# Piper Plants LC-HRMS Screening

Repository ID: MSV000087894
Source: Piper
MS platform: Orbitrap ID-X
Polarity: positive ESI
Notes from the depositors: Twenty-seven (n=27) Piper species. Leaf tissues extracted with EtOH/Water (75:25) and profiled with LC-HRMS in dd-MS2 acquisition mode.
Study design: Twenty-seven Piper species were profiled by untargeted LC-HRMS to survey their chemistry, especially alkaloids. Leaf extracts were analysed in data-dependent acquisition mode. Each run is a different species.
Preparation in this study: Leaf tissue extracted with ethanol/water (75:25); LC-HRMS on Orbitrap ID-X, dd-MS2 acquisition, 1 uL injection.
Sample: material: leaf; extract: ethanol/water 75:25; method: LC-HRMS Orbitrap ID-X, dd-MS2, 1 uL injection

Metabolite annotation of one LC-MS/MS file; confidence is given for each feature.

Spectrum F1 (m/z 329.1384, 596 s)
big peaks (above 50% of base peak): 255.1022 [C16H15O3+], 254.0944 [C16H14O3+•], 271.0970 [C16H15O4+], 269.1180 [C17H17O3+]
mid-size peaks (15-50%): 238.0995 [C16H14O2+•], 227.1070 [C15H15O2+], 226.0994 [C15H14O2+•], 111.0439 [C6H7O2+], 211.0754 [C14H11O2+], 243.1023 [C15H15O3+], 286.1203 [C17H18O4+•], 239.0708 [C15H11O3+], 299.0919 [C17H15O5+], 297.1130, 195.0808 [C14H11O+], 225.0916 [C15H13O2+], 258.1256 [C16H18O3+•], 223.0757 [C15H11O2+], 125.0597 [C7H9O2+], 237.0922, 209.0964 [C15H13O+], 301.1444
Call: The ion is C19H21O5+. May be an in-source fragment. Confidence 0.98.

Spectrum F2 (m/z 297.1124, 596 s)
big peaks (above 50% of base peak): 265.0862 [C17H13O3+], 194.0728 [C14H10O+•], 221.0601 [C15H9O2+], 222.0679 [C15H10O2+•], 211.0757 [C14H11O2+], 226.0993 [C15H14O2+•], 254.0939 [C16H14O3+•], 239.0706 [C15H11O3+], 251.0705 [C16H11O3+], 207.0444, 237.0912 [C16H13O2+]
mid-size peaks (15-50%): 183.0808 [C13H11O+], 223.0757 [C15H11O2+], 267.0652 [C16H11O4+], 195.0807 [C14H11O+], 238.0992 [C16H14O2+•], 193.0648 [C14H9O+], 165.0700 [C13H9+], 250.0626 [C16H10O3+•], 234.0679 [C16H10O2+•], 166.0779 [C13H10+•], 266.0941 [C17H14O3+•]
Call: The ion is C18H17O4+. May be an in-source fragment. Confidence 1.00. May be an in-source fragment of F1.

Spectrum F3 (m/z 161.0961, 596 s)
big peaks (above 50% of base peak): 129.0698 [C10H9+], 91.0541 [C7H7+], 128.0619 [C10H8+•]
mid-size peaks (15-50%): 59.0490 [C3H7O+], 105.0697 [C8H9+], 161.0962 [precursor], 103.0541 [C8H7+]
small peaks (below 15%): 146.0727 [C10H10O+•], 131.0855 [C10H11+], 118.0413 [C8H6O+•], 145.0648 [C10H9O+], 55.0541 [C4H7+], 131.0490 [C9H7O+], 95.0490 [C6H7O+], 115.0542 [C9H7+], 90.0462, 116.0619, 146.0364, 79.0542 [C6H7+], 133.0649 [C9H9O+], 121.0645 [C8H9O+], 117.0698
Call: The ion is C11H13O+. Confidence 1.00.

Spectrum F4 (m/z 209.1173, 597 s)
big peaks (above 50% of base peak): 151.0756 [C9H11O2+], 178.0992 [C11H14O2+•], 91.0543 [C7H7+], 163.0756 [C10H11O2+], 121.0650 [C8H9O+], 107.0493 [C7H7O+], 135.0807 [C9H11O+], 179.0707 [C10H11O3+], 147.0444 [C9H7O2+], 147.0807 [C10H11O+], 119.0493 [C8H7O+]
mid-size peaks (15-50%): 149.0600 [C9H9O2+], 194.0941 [C11H14O3+•], 103.0543 [C8H7+], 162.0678 [C10H10O2+•], 166.0628 [C9H10O3+•], 136.0521 [C8H8O2+•], 181.0864 [C10H13O3+], 165.0550 [C9H9O3+], 133.0650 [C9H9O+], 117.0700 [C9H9+], 146.0729 [C10H10O+•]
Call: The ion is C12H17O3+. Confidence 1.00.

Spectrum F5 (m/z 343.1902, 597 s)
big peaks (above 50% of base peak): 101.0596 [C5H9O2+], 151.0755 [C9H11O2+], 181.0863 [C10H13O3+], 139.0755 [C8H11O2+], 255.1019 [C16H15O3+], 165.0913 [C10H13O2+], 280.1097, 109.0647 [C7H9O+]
mid-size peaks (15-50%): 269.1168 [C17H17O3+], 75.0439 [C3H7O2+], 239.1071 [C16H15O2+], 105.0697 [C8H9+], 248.1199 [C18H16O+•], 135.0803 [C9H11O+], 123.0804 [C8H11O+], 265.0859, 91.0540 [C7H7+], 215.1073 [C14H15O2+], 173.0962 [C12H13O+], 279.1383 [C19H19O2+], 270.1248 [C17H18O3+•], 264.1140 [C18H16O2+•]
Call: Best ion formula, uncertain: C21H27O4+. Confidence 0.81.

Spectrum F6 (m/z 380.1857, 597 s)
big peaks (above 50% of base peak): 296.1284 [C18H18NO3+]
mid-size peaks (15-50%): 380.1860 [precursor], 268.1333 [C17H18NO2+], 311.1519 [C19H21NO3+•], 324.1231 [C19H18NO4+]
small peaks (below 15%): 297.1124 [C18H17O4+], 298.1196, 339.1493, 265.0857 [C17H13O3+], 255.1260, 322.1438, 283.0974, 294.1491
Call: Best ion formula, uncertain: C23H26NO4+. Confidence 0.88.

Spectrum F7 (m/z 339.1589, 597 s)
big peaks (above 50% of base peak): 105.0695 [C8H9+], 278.1303 [C19H18O2+•]
mid-size peaks (15-50%): 220.0730 [C12H12O4+•], 263.1068 [C18H15O2+], 221.0809 [C12H13O4+], 166.0622 [C9H10O3+•], 269.1172 [C17H17O3+], 181.0857 [C10H13O3+], 235.0967 [C13H15O4+], 265.1222 [C18H17O2+], 295.1332 [C19H19O3+], 285.1116 [C17H17O4+], 205.0857 [C12H13O3+], 79.0539 [C6H7+], 230.0939 [C14H14O3+•], 279.1019 [C18H15O3+], 93.0695 [C7H9+], 247.1117 [C18H15O+], 280.1464 [C19H20O2+•], 91.0538 [C7H7+], 158.0724 [C11H10O+•], 202.0986 [C13H14O2+•]
Call: Best ion formula, uncertain: C21H23O4+. Confidence 0.69.

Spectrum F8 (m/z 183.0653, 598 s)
big peaks (above 50% of base peak): 67.0540 [C5H7+], 140.0468 [C7H8O3+•], 95.0489 [C6H7O+], 123.0440 [C7H7O2+], 66.0462, 122.0362 [C7H6O2+•]
mid-size peaks (15-50%): 94.0411 [C6H6O+•], 113.9636, 65.0384 [C5H5+], 72.9369, 153.0183 [C7H5O4+], 79.0540 [C6H7+], 97.0283 [C5H5O2+], 125.0233 [C6H5O3+], 109.0646 [C7H9O+], 69.0333 [C4H5O+], 155.0703 [C8H11O3+], 137.0597 [C8H9O2+]
small peaks (below 15%): 77.0384 [C6H5+], 90.9475, 55.0177 [C3H3O+], 168.0419 [C8H8O4+•]
Call: The ion is C9H11O4+. May be an in-source fragment. Confidence 1.00.

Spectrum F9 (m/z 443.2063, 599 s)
big peaks (above 50% of base peak): 328.1300 [C19H20O5+•]
mid-size peaks (15-50%): 338.1508 [C21H22O4+•], 313.1070 [C18H17O5+], 323.1273 [C20H19O4+], 331.1171 [C18H19O6+], 360.1562 [C20H24O6+•], 309.1120 [C19H17O4+], 354.1456 [C21H22O5+•], 345.1329 [C19H21O6+], 339.1218 [C20H19O5+], 297.1122 [C18H17O4+], 337.1427 [C21H21O4+]
small peaks (below 15%): 306.1250 [C20H18O3+•], 307.1331 [C20H19O3+], 329.1383 [C19H21O5+], 341.1374 [C20H21O5+], 285.1125 [C17H17O4+], 295.1331 [C19H19O3+], 369.1692 [C22H25O5+], 370.1770, 325.1064 [C19H17O5+], 322.1570
Call: Best ion formula, uncertain: C25H31O7+. Confidence 0.62.

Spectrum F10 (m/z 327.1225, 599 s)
big peaks (above 50% of base peak): 297.0764 [C17H13O5+], 269.0813 [C16H13O4+], 253.0864 [C16H13O3+], 251.0707 [C16H11O3+], 281.0817, 241.0864 [C15H13O3+], 237.0553 [C15H9O3+], 256.1100 [C16H16O3+•], 265.0500 [C16H9O4+], 295.0971 [C18H15O4+]
mid-size peaks (15-50%): 284.1049 [C17H16O4+•], 209.0601 [C14H9O2+], 262.0629 [C17H10O3+•], 225.0916 [C15H13O2+], 223.0759 [C15H11O2+], 264.0784 [C17H12O3+•], 181.0651 [C13H9O+], 227.0704 [C14H11O3+], 252.0785 [C16H12O3+•], 234.0681 [C16H10O2+•], 268.1100 [C17H16O3+•], 280.0740
Call: Best ion formula, uncertain: C19H19O5+. Confidence 0.90.

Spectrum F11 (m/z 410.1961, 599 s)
big peaks (above 50% of base peak): 327.1226 [C19H19O5+], 326.1386 [C19H20NO4+]
mid-size peaks (15-50%): 295.0966 [C18H15O4+], 410.1962 [precursor], 354.1339 [C20H20NO5+]
small peaks (below 15%): 298.1442 [C18H20NO3+], 341.1632, 328.1303 [C19H20O5+•], 313.1072 [C18H17O5+], 296.1044 [C18H16O4+•], 312.0996, 299.1283 [C18H19O4+], 369.1614, 269.1172 [C17H17O3+], 278.1304, 352.1544 [C21H22NO4+], 309.1488 [C20H21O3+], 268.1093, 105.0697, 323.1272, 281.0809, 306.1237
Call: Likely formula C24H27NO5 ([M+H]+, ion C24H28NO5+). Confidence 0.77.

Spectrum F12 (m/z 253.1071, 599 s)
big peaks (above 50% of base peak): 147.0441 [C9H7O2+], 183.0654 [C9H11O4+]
mid-size peaks (15-50%): 196.0731 [C10H12O4+•], 119.0492 [C8H7O+], 123.0441 [C7H7O2+], 151.0755 [C9H11O2+], 179.0704 [C10H11O3+], 163.0390 [C9H7O3+], 170.0576 [C8H10O4+•], 107.0492 [C7H7O+], 91.0542 [C7H7+]
small peaks (below 15%): 211.0967 [C11H15O4+], 133.0649 [C9H9O+], 105.0699 [C8H9+], 181.0497 [C9H9O4+], 155.0339 [C7H7O4+], 135.0441 [C8H7O2+], 137.0598 [C8H9O2+], 155.0703 [C8H11O3+], 123.0805 [C8H11O+], 79.0542 [C6H7+], 95.0492 [C6H7O+]
Call: Likely formula C13H16O5 ([M+H]+, ion C13H17O5+). Likely class: Phenol esters. Confidence 0.98.

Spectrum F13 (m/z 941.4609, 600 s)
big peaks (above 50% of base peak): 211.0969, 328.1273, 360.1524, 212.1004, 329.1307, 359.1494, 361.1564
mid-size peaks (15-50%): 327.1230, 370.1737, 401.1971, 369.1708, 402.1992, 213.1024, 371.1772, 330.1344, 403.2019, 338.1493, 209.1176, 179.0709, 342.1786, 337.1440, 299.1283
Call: Unassigned.

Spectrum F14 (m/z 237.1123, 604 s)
big peaks (above 50% of base peak): 135.0805 [C9H11O+], 167.0705 [C9H11O3+], 139.0755 [C8H11O2+], 163.0755 [C10H11O2+], 154.0625 [C8H10O3+•]
mid-size peaks (15-50%): 105.0697 [C8H9+], 151.0755 [C9H11O2+], 121.0648 [C8H9O+], 180.0785 [C10H12O3+•], 103.0541 [C8H7+], 179.0706 [C10H11O3+], 107.0491 [C7H7O+], 164.0833 [C10H12O2+•]
small peaks (below 15%): 91.0541 [C7H7+], 79.0540 [C6H7+], 124.0519 [C7H8O2+•], 120.0569, 195.1019 [C11H15O3+], 95.0489 [C6H7O+], 165.0551 [C9H9O3+], 139.0390 [C7H7O3+], 148.0520
Call: Likely formula C13H16O4 ([M+H]+, ion C13H17O4+). Confidence 0.97.

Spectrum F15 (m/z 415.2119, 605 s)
big peaks (above 50% of base peak): 195.1017 [C11H15O3+], 167.0705 [C9H11O3+], 179.0705 [C10H11O3+]
mid-size peaks (15-50%): 163.0755 [C10H11O2+]
small peaks (below 15%): 151.0755 [C9H11O2+], 135.0806 [C9H11O+], 154.0624 [C8H10O3+•], 139.0755 [C8H11O2+], 180.0784, 177.0913 [C11H13O2+], 219.1018 [C13H15O3+], 165.0910 [C10H13O2+], 191.1068 [C12H15O2+], 189.0913, 164.0833
Call: The ion is C24H31O6+. Confidence 1.00.

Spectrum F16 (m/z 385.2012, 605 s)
big peaks (above 50% of base peak): 312.1363 [C19H20O4+•], 323.1281 [C20H19O4+], 297.1129, 307.1335 [C20H19O3+], 322.1570 [C21H22O3+•]
mid-size peaks (15-50%): 202.0988 [C13H14O2+•], 295.1339, 269.1176 [C17H17O3+], 261.1126 [C15H17O4+], 338.1515 [C21H22O4+•], 313.1443, 181.0862 [C10H13O3+], 195.1016 [C11H15O3+], 95.0853 [C7H11+], 282.1257 [C18H18O3+•], 217.1229 [C14H17O2+], 105.0696 [C8H9+], 188.0832 [C12H12O2+•], 203.1067 [C13H15O2+], 290.1312, 291.1383 [C20H19O2+], 109.0646 [C7H9O+]
Call: The ion is C23H29O5+. Confidence 0.99.
Possible structures for C23H30O6 [M+H-H2O]+ (probability): C=CC(C)C1=CC2(OC)C(=O)C(C1O)C(c1cc(OC)c(OC)c(OC)c1)C2C 0.21; not listed 0.79

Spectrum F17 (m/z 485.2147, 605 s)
big peaks (above 50% of base peak): 485.2140 [precursor], 425.1933 [C23H30NaO6+], 219.1019 [C13H15O3+], 251.1279 [C14H19O4+]
mid-size peaks (15-50%): 393.1671 [C22H26NaO5+]
small peaks (below 15%): 302.1512 [C18H22O4+•], 181.0855 [C10H13O3+], 317.1748 [C19H25O4+], 369.1304 [C19H22NaO6+], 329.1375 [C19H21O5+], 204.0781, 163.0753 [C10H11O2+], 220.1099, 188.0831, 179.1069 [C11H15O2+], 313.1440 [C19H21O4+], 210.0887, 195.1016 [C11H15O3+], 261.1485 [C16H21O3+], 353.1738 [C22H25O4+], 135.0804 [C9H11O+], 230.1310
Call: Likely formula C25H34O8 ([M+Na]+, ion C25H34NaO8+). Confidence 0.99.

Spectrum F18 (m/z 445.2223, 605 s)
big peaks (above 50% of base peak): 195.1017 [C11H15O3+]
mid-size peaks (15-50%): 167.0705 [C9H11O3+], 179.0705 [C10H11O3+], 163.0755 [C10H11O2+]
small peaks (below 15%): 154.0625, 135.0805 [C9H11O+], 219.1021 [C13H15O3+], 177.0914 [C11H13O2+], 151.0755 [C9H11O2+], 180.0785, 181.0863, 139.0755, 191.1069
Call: Best ion formula, uncertain: C25H33O7+. Confidence 0.83.

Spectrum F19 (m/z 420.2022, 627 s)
big peaks (above 50% of base peak): 167.0703 [C9H11O3+], 195.1015 [C11H15O3+]
mid-size peaks (15-50%): 163.0754 [C10H11O2+]
small peaks (below 15%): 135.0805 [C9H11O+], 154.0624 [C8H10O3+•], 139.0755 [C8H11O2+], 180.0781, 149.0598 [C9H9O2+], 135.0441 [C8H7O2+], 151.0754, 173.0599, 167.1058
Call: Likely formula C22H26O7 ([M+NH4]+, ion C22H30NO7+). Confidence 0.98.

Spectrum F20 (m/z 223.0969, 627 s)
big peaks (above 50% of base peak): 139.0755 [C8H11O2+], 105.0698 [C8H9+], 135.0805 [C9H11O+]
mid-size peaks (15-50%): 103.0541 [C8H7+], 79.0540 [C6H7+], 154.0626 [C8H10O3+•], 107.0490 [C7H7O+], 167.0706 [C9H11O3+], 124.0519 [C7H8O2+•]
small peaks (below 15%): 139.0391 [C7H7O3+], 163.0756 [C10H11O2+], 180.0787 [C10H12O3+•], 95.0490 [C6H7O+], 91.0540 [C7H7+], 120.0570, 165.0549 [C9H9O3+], 109.0648 [C7H9O+], 121.0648 [C8H9O+], 137.0598 [C8H9O2+], 131.0493 [C9H7O+], 133.0647, 77.0384
Call: The ion is C12H15O4+. Confidence 1.00.
